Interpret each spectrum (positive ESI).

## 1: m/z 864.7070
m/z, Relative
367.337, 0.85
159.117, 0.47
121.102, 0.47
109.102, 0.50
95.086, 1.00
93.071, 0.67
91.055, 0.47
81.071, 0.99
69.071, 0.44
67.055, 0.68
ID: [M+NH4]+ of TG 52:8, C55H90O6 (rule-based lipid annotation). Elutes at 15.2 min.
Fragment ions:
- 367.337 C27H43+
- 159.117 C12H15+
- 121.102 C9H13+
- 109.102 C8H13+
- 95.086 C7H11+
- 93.071 C7H9+
- 91.055 C7H7+
- 81.071 C6H9+
- 69.071 C5H9+
- 67.055 C5H7+

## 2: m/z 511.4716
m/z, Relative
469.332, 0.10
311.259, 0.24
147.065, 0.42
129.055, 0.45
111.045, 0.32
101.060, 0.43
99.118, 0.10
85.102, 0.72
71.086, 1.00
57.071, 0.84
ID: The ion is C32H63O4+. Likely class: Fatty Acyls. Confidence 0.99. Elutes at 15.2 min.
Fragment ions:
- 311.259 C19H35O3+
- 147.065 C6H11O4+
- 129.055 C6H9O3+
- 111.045 C6H7O2+
- 101.060 C5H9O2+
- 99.118 C7H15+
- 85.102 C6H13+
- 71.086 C5H11+
- 57.071 C4H9+

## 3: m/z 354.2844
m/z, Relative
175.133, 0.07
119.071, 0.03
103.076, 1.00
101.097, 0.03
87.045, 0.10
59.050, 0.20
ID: Ion C17H40NO6+, likely [M+NH4]+ of C17H36O6; structure open. Likely class: Organooxygen compounds. Confidence 0.95. Elutes at 15.2 min.
Possible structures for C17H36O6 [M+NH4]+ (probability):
- CCCCOCCOCCOCOCCOCCOCCCC, p=0.42
- something else, p=0.58
Fragment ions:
- 175.133 C9H19O3+
- 103.076 C5H11O2+
- 87.045 C4H7O2+
- 59.050 C3H7O+

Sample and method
Source: Homo sapiens
MS platform: Q-Exactive
Preparation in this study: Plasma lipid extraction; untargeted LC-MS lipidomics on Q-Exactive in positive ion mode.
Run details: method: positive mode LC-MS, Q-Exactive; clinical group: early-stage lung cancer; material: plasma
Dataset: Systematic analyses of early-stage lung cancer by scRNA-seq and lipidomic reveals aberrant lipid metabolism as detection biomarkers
